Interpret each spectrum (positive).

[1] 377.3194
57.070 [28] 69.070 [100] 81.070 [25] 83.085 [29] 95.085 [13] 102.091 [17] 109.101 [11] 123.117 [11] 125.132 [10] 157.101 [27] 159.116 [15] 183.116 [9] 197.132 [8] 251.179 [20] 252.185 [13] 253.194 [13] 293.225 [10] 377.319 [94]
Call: Fragment formulas: 157.101 C12H13+, 83.085 C6H11+, 69.070 C5H9+, 57.070 C4H9+. Ion formula C28H41+; adduct and structure open. Retention time: 517 s.

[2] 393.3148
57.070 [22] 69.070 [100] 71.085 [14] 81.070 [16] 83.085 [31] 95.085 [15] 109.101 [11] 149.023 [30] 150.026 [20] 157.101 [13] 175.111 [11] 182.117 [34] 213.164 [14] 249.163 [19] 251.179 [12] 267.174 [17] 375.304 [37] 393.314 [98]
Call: Peaks explained: 375.304 C28H39+, 83.085 C6H11+, 69.070 C5H9+. Ion formula C28H41O+; adduct and structure open. Likely class: Steroids and steroid derivatives. Retention time: 519 s.

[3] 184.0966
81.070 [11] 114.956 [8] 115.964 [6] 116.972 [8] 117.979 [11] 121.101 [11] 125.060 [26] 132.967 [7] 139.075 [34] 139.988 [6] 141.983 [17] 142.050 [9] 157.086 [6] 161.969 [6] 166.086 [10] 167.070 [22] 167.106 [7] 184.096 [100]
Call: Fragment formulas: 139.075 C8H11O2+, 125.060 C7H9O2+. Ion formula C9H14NO3+; adduct and structure open. Retention time: 514 s.

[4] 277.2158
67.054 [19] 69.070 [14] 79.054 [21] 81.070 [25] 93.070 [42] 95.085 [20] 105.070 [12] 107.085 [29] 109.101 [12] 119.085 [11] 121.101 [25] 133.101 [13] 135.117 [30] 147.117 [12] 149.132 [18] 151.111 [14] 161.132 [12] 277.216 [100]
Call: Ion formula C18H29O2+; adduct and structure open. Retention time: 516 s.

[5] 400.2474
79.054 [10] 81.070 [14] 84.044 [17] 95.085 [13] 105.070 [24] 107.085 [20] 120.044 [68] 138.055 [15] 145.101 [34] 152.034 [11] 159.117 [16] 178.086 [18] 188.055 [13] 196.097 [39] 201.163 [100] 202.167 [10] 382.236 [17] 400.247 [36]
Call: Formula C24H33NO4, ion [M+H]+. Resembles Altersetin (C1(O)=NC(C(C)O)C(=O)C1=C(O)C1(C)C(C=CC=CC)C=CC2CC(C)CCC21) but not peak for peak; possibly an isomer. Alternative with the same formula: CC=CC=CC1C=CC2CC(C)CCC2C1(C)C(=O)c1c(O)[nH]c(C(C)O)c1O. (Pyrrolines). Retention time: 516 s.

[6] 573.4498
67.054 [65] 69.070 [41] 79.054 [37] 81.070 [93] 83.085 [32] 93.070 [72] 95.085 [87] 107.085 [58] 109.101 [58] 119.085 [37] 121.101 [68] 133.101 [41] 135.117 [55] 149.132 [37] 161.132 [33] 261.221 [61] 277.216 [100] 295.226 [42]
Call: Fragments: 277.216 C18H29O2+, 95.085 C7H11+, 81.070 C6H9+. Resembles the [M+H]+ spectrum of a known compound (CC(=O)OC(C)(C)C1CCC(C)(C2CCC3(C)C2CCC2C4(C)CCC(O)C(C)(C)C4CCC23C)O1, m/z 503.4095); the precursor differs by +C4H6O. (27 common, 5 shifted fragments) That gives C36H60O5 ([M+H]+). Treat the relationship as a lead only. Retention time: 514 s.

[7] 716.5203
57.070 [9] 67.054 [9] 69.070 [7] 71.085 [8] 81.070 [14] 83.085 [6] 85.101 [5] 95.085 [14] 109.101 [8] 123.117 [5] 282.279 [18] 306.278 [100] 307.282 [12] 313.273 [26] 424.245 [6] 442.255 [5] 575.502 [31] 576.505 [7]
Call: Fragment formulas: 575.502 C37H67O4+, 306.278 C20H36NO+. Level 3: PE 34:2 | C39H74NO8P | [M+H]+. Retention time: 516 s.

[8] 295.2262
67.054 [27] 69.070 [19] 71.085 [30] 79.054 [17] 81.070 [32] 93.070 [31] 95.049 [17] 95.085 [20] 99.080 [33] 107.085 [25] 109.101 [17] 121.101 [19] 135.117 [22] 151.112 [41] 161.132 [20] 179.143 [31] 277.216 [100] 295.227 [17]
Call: Ion formula C18H31O3+; adduct and structure open. Retention time: 513 s.

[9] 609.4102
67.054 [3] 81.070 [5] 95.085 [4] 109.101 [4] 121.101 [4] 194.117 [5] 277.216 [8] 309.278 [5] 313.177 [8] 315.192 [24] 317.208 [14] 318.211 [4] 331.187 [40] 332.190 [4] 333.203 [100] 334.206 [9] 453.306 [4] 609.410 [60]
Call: Unassigned. Retention time: 515 s.

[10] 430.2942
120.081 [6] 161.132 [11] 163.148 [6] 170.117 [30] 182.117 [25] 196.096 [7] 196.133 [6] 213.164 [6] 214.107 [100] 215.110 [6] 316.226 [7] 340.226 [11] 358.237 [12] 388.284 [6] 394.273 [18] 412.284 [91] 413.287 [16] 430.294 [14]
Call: The precursor loses H2O (water) to 412.284. Level 2: C26H39NO4 | [M+H]+ | CCC(C)c1c(O)c(C(=O)C2C3C(C)CC(C)CC3C=CC2C2(C)OC2C)c(O)n1C. Retention time: 509 s.

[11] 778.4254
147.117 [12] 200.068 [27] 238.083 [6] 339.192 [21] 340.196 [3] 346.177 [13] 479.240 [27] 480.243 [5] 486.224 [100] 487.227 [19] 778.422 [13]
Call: No annotation. Retention time: 515 s.

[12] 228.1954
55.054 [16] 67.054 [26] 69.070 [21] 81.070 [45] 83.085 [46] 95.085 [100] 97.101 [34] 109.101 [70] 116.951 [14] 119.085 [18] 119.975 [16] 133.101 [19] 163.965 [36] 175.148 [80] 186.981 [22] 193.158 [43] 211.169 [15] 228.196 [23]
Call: Main product ions: 175.148 C13H19+, 95.085 C7H11+. Ion formula C13H26NO2+; adduct and structure open. Likely class: Fatty Acyls. Retention time: 511 s.

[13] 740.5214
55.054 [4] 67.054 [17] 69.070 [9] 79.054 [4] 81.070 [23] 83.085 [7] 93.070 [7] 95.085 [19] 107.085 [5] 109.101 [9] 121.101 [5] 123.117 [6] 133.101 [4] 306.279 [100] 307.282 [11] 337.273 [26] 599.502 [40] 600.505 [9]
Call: [M+H]+ of PE 36:4, C41H74NO8P (rule-based lipid annotation). Retention time: 515 s.

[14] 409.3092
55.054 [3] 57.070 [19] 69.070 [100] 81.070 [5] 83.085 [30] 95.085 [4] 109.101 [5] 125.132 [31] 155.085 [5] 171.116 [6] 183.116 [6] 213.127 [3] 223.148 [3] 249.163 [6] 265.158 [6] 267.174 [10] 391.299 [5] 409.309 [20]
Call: Fragment formulas: 125.132 C9H17+, 83.085 C6H11+, 69.070 C5H9+, 57.070 C4H9+. Ion formula C28H41O2+; adduct and structure open. Retention time: 510 s.
Candidates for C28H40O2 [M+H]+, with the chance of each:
  Tricholimbrin C, Cc1c2c(cc3c1CCC1(C)C3C(=O)CC1C(C)C=CC(C)C(C)C)CCC(O)C2: 8%
  Citreoanthrasteroide A, Cc1c2c(cc3c1C(=O)CC1(C)C3CCC1C(C)C=CC(C)C(C)C)CCC(O)C2: 3%
  something else: 89%

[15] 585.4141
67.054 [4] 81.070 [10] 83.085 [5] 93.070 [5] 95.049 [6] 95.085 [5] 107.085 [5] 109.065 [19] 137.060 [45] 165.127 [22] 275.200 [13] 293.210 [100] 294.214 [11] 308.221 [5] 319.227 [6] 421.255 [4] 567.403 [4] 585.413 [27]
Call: Ion formula C36H57O6+; adduct and structure open. Retention time: 510 s.

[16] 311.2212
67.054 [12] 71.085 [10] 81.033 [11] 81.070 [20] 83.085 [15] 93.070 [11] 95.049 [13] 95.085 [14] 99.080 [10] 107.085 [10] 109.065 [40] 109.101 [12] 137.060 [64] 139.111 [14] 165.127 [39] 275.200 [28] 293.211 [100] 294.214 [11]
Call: Fragments: 293.211 C18H29O3+, 275.200 C18H27O2+, 165.127 C11H17O+, 137.060 C8H9O2+, 109.065 C7H9O+, 81.070 C6H9+. Ion C18H31O4+, likely [M+H]+ of C18H30O4; structure open. Retention time: 514 s.

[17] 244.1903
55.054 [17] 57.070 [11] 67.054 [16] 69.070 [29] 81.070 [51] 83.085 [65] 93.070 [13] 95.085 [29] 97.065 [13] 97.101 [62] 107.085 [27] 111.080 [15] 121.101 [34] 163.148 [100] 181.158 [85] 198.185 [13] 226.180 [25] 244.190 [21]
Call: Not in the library, but it fragments like Brassylic acid (O=C(O)CCCCCCCCCCCC(=O)O) offset by -0.9840 = +HN -O. (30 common, 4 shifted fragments) Formula C13H25NO3, [M+H]+. Likely change: O replaced by NH (such as acid to amide). Treat the relationship as a lead only. Retention time: 512 s.

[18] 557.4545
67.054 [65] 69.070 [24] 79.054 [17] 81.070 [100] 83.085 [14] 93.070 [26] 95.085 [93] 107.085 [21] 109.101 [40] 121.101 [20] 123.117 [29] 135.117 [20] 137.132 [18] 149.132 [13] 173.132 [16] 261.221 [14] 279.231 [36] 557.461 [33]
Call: Ion formula C36H61O4+; adduct and structure open. Likely class: Fatty Acyls. Retention time: 519 s.

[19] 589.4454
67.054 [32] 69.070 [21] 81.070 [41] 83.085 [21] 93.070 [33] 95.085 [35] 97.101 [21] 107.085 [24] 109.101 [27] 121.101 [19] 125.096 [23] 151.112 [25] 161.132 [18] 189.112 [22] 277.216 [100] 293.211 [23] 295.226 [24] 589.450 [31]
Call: Ion formula C36H61O6+; adduct and structure open. Retention time: 511 s.

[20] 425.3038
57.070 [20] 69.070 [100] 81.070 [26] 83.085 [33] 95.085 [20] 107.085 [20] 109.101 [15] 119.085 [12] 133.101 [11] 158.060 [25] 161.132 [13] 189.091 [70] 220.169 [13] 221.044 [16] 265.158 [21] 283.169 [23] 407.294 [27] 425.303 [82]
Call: Ion formula C28H41O3+; adduct and structure open. Retention time: 517 s.

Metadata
Source: Alternaria
MS platform: Q Exactive
Study design: Nearly 200 Alternaria isolates from a citizen-science soil collection were cultured in duplicate on Cheerios solid medium and extracted with ethyl acetate. LC-MS/MS profiling was used to assess chemical feature and scaffold diversity across ITS-based clades.
Preparation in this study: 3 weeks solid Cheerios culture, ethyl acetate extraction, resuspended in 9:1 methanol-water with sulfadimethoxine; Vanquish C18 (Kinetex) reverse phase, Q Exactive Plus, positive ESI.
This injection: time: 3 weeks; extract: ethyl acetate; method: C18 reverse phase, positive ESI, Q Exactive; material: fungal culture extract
Dataset: Chemical and Genetic Fungal Diversity
